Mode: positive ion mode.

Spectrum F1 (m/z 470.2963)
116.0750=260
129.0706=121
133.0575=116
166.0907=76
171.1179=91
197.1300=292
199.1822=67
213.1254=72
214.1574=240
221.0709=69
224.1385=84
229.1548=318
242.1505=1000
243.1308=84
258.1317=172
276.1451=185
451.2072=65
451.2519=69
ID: Ion C22H40N5O6+, likely [M+H]+ of C22H39N5O6; structure open. (p = 0.93). tR 3.2 min.
Peaks:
129.0706 C10H9+
171.1179 C13H15+
197.1300 C10H17N2O2+
199.1822 C11H23N2O+
213.1254 C10H17N2O3+
229.1548 C11H21N2O3+
242.1505 C11H20N3O3+
243.1308 C6H19N4O6+
276.1451 C12H22NO6+

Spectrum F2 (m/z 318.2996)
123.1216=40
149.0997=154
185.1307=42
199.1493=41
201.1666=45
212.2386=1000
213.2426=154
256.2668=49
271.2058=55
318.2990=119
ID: Ion formula C18H40NO3+; adduct and structure open. Class: Organonitrogen compounds. (p = 0.94). tR 5.0 min.
Peaks:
212.2386 C14H30N+
318.2990 C18H40NO3+ precursor

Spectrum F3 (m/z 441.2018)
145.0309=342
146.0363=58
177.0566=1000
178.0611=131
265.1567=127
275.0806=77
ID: [M+H]+ of C24H28N2O6: Diferuloyl putrescine, COc1cc(C=CC(=O)NCCCCNC(=O)C=Cc2ccc(O)c(OC)c2)ccc1O. Class: Cinnamic acids and derivatives. (p = 0.90). tR 3.6 min.
Structure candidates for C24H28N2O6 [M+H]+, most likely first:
Diferuloyl putrescine, COc1cc(C=CC(=O)NCCCCNC(=O)C=Cc2ccc(O)c(OC)c2)ccc1O: 0.90
not listed: 0.10
Peaks:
177.0566 C10H9O3+ feruloyl acylium
265.1567 C14H21N2O3+ (piece *NCCCCNC(=O)C=Cc1ccc(O)c(OC)c1)

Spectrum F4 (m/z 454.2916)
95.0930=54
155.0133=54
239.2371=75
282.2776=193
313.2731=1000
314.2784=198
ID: [M+H]+ of LPE 16:0, C21H44NO7P (rule-based lipid annotation). tR 6.0 min.
Peaks:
239.2371 C16H31O+

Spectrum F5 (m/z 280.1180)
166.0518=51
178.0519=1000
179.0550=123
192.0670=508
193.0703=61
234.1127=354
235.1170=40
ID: Ion C14H18NO5+, likely [M+H]+ of C14H17NO5; structure open. Class: Carboxylic acids and derivatives. (p = 1.00). tR 3.6 min.
Structure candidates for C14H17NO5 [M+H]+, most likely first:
CC(C)CC(C(=O)O)N1Cc2c(O)cc(O)cc2C1=O (in silico): 0.22
not listed: 0.78
Peaks:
166.0518 C8H8NO3+
178.0519 C9H8NO3+
192.0670 C10H10NO3+
234.1127 C13H16NO3+

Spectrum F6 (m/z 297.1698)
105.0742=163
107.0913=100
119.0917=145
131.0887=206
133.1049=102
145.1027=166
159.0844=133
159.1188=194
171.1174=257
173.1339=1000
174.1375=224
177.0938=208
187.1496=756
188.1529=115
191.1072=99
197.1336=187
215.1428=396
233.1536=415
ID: Ion C16H25O5+, likely [M+H]+ of C16H24O5; structure open. (p = 0.97). tR 3.5 min.
Structure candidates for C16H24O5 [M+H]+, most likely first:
Asperolide C, CC1(C(=O)O)CCCC2(C)C3CC(=O)OC3(CO)CCC12: 0.07
C=C1C(O)CC2C(C)(C(=O)O)CCCC2(C)C1CC(=O)O: 0.04
not listed: 0.89
Peaks:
145.1027 C11H13+
171.1174 C13H15+
173.1339 C13H17+
187.1496 C14H19+
191.1072 C12H15O2+
197.1336 C15H17+
215.1428 C15H19O+
233.1536 C15H21O2+

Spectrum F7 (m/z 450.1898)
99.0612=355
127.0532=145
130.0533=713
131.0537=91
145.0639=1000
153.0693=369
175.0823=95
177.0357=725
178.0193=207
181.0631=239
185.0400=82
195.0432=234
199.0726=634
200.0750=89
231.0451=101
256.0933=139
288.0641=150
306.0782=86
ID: Ion C18H32N3O8S+, likely [M+H]+ of C18H31N3O8S; structure open. Class: Carboxylic acids and derivatives. (p = 0.99). tR 2.9 min.
Peaks:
130.0533 C8H6N2+•
145.0639 C8H7N3+•
153.0693 C4H13N2O2S+
177.0357 C8H7N3S+•
178.0193 C8H6N2OS+•
199.0726 C8H11N2O4+
256.0933 C10H14N3O5+
306.0782 C10H16N3O6S+

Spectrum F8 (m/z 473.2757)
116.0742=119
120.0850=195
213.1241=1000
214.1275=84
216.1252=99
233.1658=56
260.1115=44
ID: Ion C25H37N4O5+, likely [M+H]+ of C25H36N4O5; structure open. Class: Polypeptides. (p = 0.93). tR 3.0 min.
Structure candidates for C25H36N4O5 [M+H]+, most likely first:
Ile-Phe-Pro-Pro, CCC(C)C(N)C(=O)NC(Cc1ccccc1)C(=O)N1CCCC1C(=O)N1CCCC1C(=O)O: 0.11
CCC(C)C(NC(=O)C(N)Cc1ccccc1)C(=O)N1CCCC1C(=O)N1CCCC1C(=O)O (in silico): 0.11
CC(C)CC(NC(=O)C(N)Cc1ccccc1)C(=O)N1CCCC1C(=O)N1CCCC1C(=O)O (in silico): 0.09
not listed: 0.69
Peaks:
213.1241 C10H17N2O3+
216.1252 C10H18NO4+
233.1658 C14H21N2O+

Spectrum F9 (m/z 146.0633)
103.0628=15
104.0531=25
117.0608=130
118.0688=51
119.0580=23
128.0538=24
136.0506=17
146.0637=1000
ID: Ion formula C6H12NOS+; adduct and structure open. (p = 0.99). tR 1.1 min.
Peaks:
104.0531 C4H10NS+
118.0688 C5H12NS+
128.0538 C6H10NS+
146.0637 C6H12NOS+ precursor

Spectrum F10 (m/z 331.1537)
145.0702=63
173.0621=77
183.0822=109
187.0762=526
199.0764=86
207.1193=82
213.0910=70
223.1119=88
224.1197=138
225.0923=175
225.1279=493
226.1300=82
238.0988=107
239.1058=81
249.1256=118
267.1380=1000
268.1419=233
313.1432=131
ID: Ion C19H23O5+, likely [M+H]+ of C19H22O5; structure open. (p = 0.99). tR 3.6 min.
Peaks:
183.0822 C13H11O+
187.0762 C12H11O2+
199.0764 C13H11O2+
207.1193 C16H15+
213.0910 C14H13O2+
223.1119 C16H15O+
224.1197 C16H16O+•
225.0923 C15H13O2+
225.1279 C16H17O+
238.0988 C16H14O2+•
267.1380 C18H19O2+
313.1432 C19H21O4+

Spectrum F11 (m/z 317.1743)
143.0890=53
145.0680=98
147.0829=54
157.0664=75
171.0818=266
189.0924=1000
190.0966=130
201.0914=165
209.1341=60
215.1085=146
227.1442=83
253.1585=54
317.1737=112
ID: Ion C19H25O4+, likely [M+H]+ of C19H24O4; structure open. Class: Prenol lipids. (p = 0.98). tR 4.4 min.
Peaks:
157.0664 C11H9O+
171.0818 C12H11O+
189.0924 C12H13O2+
201.0914 C13H13O2+
209.1341 C16H17+
215.1085 C14H15O2+
227.1442 C16H19O+
253.1585 C18H21O+
317.1737 C19H25O4+ precursor

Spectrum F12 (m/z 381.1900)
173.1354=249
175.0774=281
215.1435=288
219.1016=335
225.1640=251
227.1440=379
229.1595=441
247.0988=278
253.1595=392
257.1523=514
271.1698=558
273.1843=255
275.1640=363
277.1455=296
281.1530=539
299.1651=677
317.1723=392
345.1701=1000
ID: Ion C20H29O7+, likely [M+H]+ of C20H28O7; structure open. (p = 0.96). tR 3.8 min.
Peaks:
175.0774 C11H11O2+
215.1435 C15H19O+
219.1016 C13H15O3+
225.1640 C17H21+
227.1440 C16H19O+
229.1595 C16H21O+
247.0988 C14H15O4+
253.1595 C18H21O+
271.1698 C18H23O2+
275.1640 C17H23O3+
277.1455 C16H21O4+
299.1651 C19H23O3+
345.1701 C20H25O5+

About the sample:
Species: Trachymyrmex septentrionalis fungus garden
Instrument: maXis
Extract: dichloromethane:methanol 2:1
Material: fungus garden
Treatment: untreated (dry)
Time: day 4
Title: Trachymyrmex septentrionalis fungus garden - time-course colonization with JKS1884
